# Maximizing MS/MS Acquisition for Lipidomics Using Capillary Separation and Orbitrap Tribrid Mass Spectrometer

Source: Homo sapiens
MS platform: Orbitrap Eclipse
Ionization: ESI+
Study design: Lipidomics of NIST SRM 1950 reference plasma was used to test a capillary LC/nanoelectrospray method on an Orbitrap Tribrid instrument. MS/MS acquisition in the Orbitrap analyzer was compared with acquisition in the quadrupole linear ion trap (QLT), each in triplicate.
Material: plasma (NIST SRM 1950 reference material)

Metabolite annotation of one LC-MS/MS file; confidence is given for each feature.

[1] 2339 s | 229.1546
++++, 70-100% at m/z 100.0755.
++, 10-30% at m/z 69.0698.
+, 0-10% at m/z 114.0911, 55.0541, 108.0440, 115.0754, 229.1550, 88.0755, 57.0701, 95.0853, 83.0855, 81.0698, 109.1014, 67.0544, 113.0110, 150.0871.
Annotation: Tentative composition C11H21N2O3+. Estimated probability 0.81.
Peaks: 229.1550 C11H21N2O3+ (precursor) | 115.0754 C6H11O2+ | 114.0911 C6H12NO+ | 108.0440 C6H6NO+ | 100.0755 C5H10NO+ | 88.0755 C4H10NO+ | 69.0698 C5H9+ | 55.0541 C4H7+

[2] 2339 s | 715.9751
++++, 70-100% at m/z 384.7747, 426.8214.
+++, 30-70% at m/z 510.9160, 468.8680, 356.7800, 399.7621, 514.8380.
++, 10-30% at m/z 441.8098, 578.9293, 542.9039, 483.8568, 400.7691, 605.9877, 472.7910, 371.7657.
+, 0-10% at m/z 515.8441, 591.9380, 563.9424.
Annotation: No confident match or formula.

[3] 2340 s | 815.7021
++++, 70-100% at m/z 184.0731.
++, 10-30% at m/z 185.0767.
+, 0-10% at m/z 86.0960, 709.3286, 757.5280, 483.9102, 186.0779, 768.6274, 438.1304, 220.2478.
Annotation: Level 3: SM 42:1;O2 | C47H95N2O6P | [M+H]+.
Peaks: 184.0731 C5H15NO4P+ | 86.0960 C5H12N+

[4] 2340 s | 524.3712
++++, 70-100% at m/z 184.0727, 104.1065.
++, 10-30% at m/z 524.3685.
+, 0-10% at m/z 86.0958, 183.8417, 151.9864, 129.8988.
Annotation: [M+H]+ of LPC 18:0, C26H54NO7P (rule-based lipid annotation).
Peaks: 524.3685 C26H55NO7P+ (precursor) | 184.0727 C5H15NO4P+ | 104.1065 C5H14NO+ | 86.0958 C5H12N+

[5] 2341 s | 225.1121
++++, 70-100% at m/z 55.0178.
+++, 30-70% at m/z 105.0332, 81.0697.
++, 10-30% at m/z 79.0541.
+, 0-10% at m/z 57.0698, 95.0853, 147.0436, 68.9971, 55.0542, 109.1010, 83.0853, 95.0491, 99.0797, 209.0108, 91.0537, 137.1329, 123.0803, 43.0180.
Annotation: Likely formula C12H16O4 ([M+H]+, ion C12H17O4+). Estimated probability 0.93.
Peaks: 105.0332 C7H5O+ | 81.0697 C6H9+ | 79.0541 C6H7+ | 57.0698 C4H9+ | 55.0178 C3H3O+
Structure candidates for C12H16O4 [M+H]+, most likely first: (2-prop-2-enoyloxycyclohexyl) prop-2-enoate, C=CC(=O)OC1CCCCC1OC(=O)C=C, p=10% | (4-prop-2-enoyloxycyclohexyl) prop-2-enoate, C=CC(=O)OC1CCC(OC(=O)C=C)CC1, p=8% | (3-prop-2-enoyloxycyclohexyl) prop-2-enoate, C=CC(=O)OC1CCCC(OC(=O)C=C)C1, p=3% | other, p=79%

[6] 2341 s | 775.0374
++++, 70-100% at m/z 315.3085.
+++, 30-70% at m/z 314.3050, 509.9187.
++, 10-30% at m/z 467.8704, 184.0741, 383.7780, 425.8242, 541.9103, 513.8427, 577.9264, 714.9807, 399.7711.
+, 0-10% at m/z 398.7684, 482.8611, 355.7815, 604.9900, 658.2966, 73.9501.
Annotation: Unknown.

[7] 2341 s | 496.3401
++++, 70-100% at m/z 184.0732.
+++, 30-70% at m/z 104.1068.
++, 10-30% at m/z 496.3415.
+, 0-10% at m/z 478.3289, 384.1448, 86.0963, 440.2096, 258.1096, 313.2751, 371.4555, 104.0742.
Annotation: lysophosphatidylcholine; LPC 16:0; C24H50NO7P; [M+H]+. Branching and the place of the chain on the backbone are not determined.
Peaks: 496.3415 C24H51NO7P+ (precursor) | 478.3289 C24H49NO6P+ | 184.0732 C5H15NO4P+ | 104.1068 C5H14NO+

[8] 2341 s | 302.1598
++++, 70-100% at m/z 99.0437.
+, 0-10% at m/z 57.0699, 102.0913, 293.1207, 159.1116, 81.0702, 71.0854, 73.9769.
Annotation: Likely formula C14H20O6 ([M+NH4]+, ion C14H24NO6+). Estimated probability 0.91.
Peaks: 99.0437 C5H7O2+ | 81.0702 C6H9+ | 71.0854 C5H11+ | 57.0699 C4H9+

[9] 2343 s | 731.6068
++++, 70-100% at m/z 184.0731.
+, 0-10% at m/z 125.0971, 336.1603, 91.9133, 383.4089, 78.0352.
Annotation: Level 3: SM 36:1;O2 | C41H83N2O6P | [M+H]+.
Peaks: 184.0731 C5H15NO4P+

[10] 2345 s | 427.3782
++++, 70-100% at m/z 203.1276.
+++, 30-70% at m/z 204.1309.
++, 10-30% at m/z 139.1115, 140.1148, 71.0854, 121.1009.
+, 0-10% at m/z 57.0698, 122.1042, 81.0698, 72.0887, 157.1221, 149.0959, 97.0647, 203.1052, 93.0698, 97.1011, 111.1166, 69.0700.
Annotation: Likely formula C26H50O4 ([M+H]+, ion C26H51O4+). Likely class: Fatty Acyls. Estimated probability 0.99.
Peaks: 203.1276 C10H19O4+ | 139.1115 C9H15O+ | 121.1009 C9H13+ | 71.0854 C5H11+ | 57.0698 C4H9+
Structure candidates for C26H50O4 [M+H]+, most likely first: bis (2ethylhexyl) sebacate, CCCCC(CC)COC(=O)CCCCCCCCC(=O)OCC(CC)CCCC, p=30% | Dioctyl sebacate, CCCCCCCCOC(=O)CCCCCCCCC(=O)OCCCCCCCC, p=18% | bis(6-methylheptyl) decanedioate, CC(C)CCCCCOC(=O)CCCCCCCCC(=O)OCCCCCC(C)C, p=5% | bis(2-ethylhexyl) 2-ethyloctanedioate, CCCCC(CC)COC(=O)CCCCCC(CC)C(=O)OCC(CC)CCCC, p=4% | other, p=43%

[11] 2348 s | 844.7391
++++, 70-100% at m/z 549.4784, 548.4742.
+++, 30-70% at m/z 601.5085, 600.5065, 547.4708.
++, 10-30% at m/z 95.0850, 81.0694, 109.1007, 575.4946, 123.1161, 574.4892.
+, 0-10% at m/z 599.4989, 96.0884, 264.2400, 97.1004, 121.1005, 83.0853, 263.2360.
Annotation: triacylglycerol; TG 50:4; C53H94O6; [M+NH4]+. Sum composition; the individual chains are not resolved.
Peaks: 547.4708 C35H63O4+ | 263.2360 C18H31O+ | 123.1161 C9H15+ | 121.1005 C9H13+ | 109.1007 C8H13+ | 97.1004 C7H13+ | 95.0850 C7H11+ | 83.0853 C6H11+ | 81.0694 C6H9+

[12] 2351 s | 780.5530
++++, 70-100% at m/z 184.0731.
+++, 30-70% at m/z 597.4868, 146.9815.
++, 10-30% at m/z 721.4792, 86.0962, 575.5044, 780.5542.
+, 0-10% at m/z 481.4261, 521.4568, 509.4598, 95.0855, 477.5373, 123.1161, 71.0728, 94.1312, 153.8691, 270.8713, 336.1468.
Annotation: The ion is C42H80NNaO8P+. Likely class: Glycerophospholipids. Estimated probability 0.99.
Peaks: 780.5542 C42H80NNaO8P+ (precursor) | 597.4868 C39H65O4+ | 575.5044 C40H65NO+• | 521.4568 C33H61O4+ | 146.9815 C2H5NaO4P+ | 86.0962 C5H12N+
